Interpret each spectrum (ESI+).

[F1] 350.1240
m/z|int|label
112.0759|180|C6H10NO+
118.0863|45|C5H12NO2+
120.0809|999|C8H10N+
128.1071|92|C7H14NO+
139.0391|100|C7H7O3+
140.0707|215|C7H10NO2+
150.0587|60|
156.1021|44|C8H14NO2+
161.0600|55|C10H9O2+
166.0865|358|C9H12NO2+
167.0342|48|C8H7O4+
177.0550|106|C10H9O3+
189.0549|120|C11H9O3+
205.0497|58|C11H9O4+
240.1021|67|C15H14NO2+
258.1128|92|C15H16NO3+
260.1286|84|C15H18NO3+
268.0973|73|C16H14NO3+
286.1077|341|C16H16NO4+
304.1184|410|C16H18NO5+
305.1210|46|
332.1497|45|
Result: Likely formula C17H19NO7 ([M+H]+, ion C17H20NO7+). Class: Carboxylic acids and derivatives. Eluted at 3.2 min.

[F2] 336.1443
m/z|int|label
103.0391|140|C4H7O3+
103.0543|60|C8H7+
115.0391|58|C5H7O3+
115.0756|100|C6H11O2+
120.0809|999|C8H10N+
121.0844|52|
123.0807|78|C8H11O+
130.0864|403|C6H12NO2+
132.1021|195|C6H14NO2+
136.0759|233|C8H10NO+
166.0865|59|C9H12NO2+
178.0865|392|C10H12NO2+
181.0860|55|C10H13O3+
189.0762|72|C8H13O5+
216.1023|688|C13H14NO2+
222.1127|159|C12H16NO3+
234.1133|54|C13H16NO3+
244.0972|191|C14H14NO3+
308.0923|96|
318.1340|55|C17H20NO5+
328.1620|167|
336.1446|527|precursor
Result: Composition C17H22NO6+; not identified further. Eluted at 3.2 min.

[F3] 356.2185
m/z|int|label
112.0758|39|
129.0659|140|C5H9N2O2+
132.1020|999|C6H14NO2+
133.1052|35|
140.0707|92|C7H10NO2+
169.1338|19|
183.1859|14|
197.1286|820|C10H17N2O2+
198.1321|42|
211.1808|26|
225.1237|51|C11H17N2O3+
225.1600|54|C12H21N2O2+
243.1706|19|
Result: Likely formula C17H29N3O5 ([M+H]+, ion C17H30N3O5+). Eluted at 3.3 min.

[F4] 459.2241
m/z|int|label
118.0863|87|C5H12NO2+
156.0811|131|C11H10N+
158.0967|999|C11H12N+
159.0922|60|C10H11N2+
159.0993|55|
168.0809|51|C12H10N+
170.0602|52|C11H8NO+
185.1075|481|C12H13N2+
196.0758|315|C13H10NO+
199.1807|110|C11H23N2O+
213.1023|57|C13H13N2O+
215.1396|50|C10H19N2O3+
229.1186|103|C10H17N2O4+
233.1498|137|C10H21N2O4+
257.1135|209|C11H17N2O5+
267.0977|53|C12H15N2O5+
285.1085|271|C12H17N2O6+
314.1505|111|C17H20N3O3+
325.1183|66|C18H17N2O4+
342.1454|187|C18H20N3O4+
442.1966|62|C23H28N3O6+
459.2235|48|precursor
Result: Likely formula C23H30N4O6 ([M+H]+, ion C23H31N4O6+). Class: Carboxylic acids and derivatives. Eluted at 3.2 min.

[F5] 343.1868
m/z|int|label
115.0391|37|
116.0707|58|C5H10NO2+
132.1019|18|
138.0915|34|
158.0967|43|C11H12N+
166.0865|49|C9H12NO2+
183.1494|104|C10H19N2O+
184.0970|721|C9H14NO3+
185.1004|42|
185.1650|22|
211.1445|34|
212.0919|999|C10H14NO4+
213.0954|60|
229.1550|83|C11H21N2O3+
254.1384|30|
280.1185|18|
297.1816|23|
298.1291|21|
302.0407|19|
325.1761|556|C16H25N2O5+
326.1796|84|
343.1870|28|precursor
Result: Likely formula C16H26N2O6 ([M+H]+, ion C16H27N2O6+). Eluted at 3.2 min.
Chance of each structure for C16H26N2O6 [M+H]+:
  CCC(C)C(NC(=O)C1CCCN1C(=O)CCCC(=O)O)C(=O)O (in silico): 7%
  CC(C)CC(NC(=O)C1CCCN1C(=O)CCCC(=O)O)C(=O)O (in silico): 5%
  not listed: 88%

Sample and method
Sample origin: Tumebacillus sp. BK434
MS platform: Q Exactive
Strain: Tumebacillus sp. BK434
Extract: methanol-water (1:1)
Material: culture supernatant
Method: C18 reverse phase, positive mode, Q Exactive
Medium: R2A
Dataset: Populus trees 153 microbial isolates
Repository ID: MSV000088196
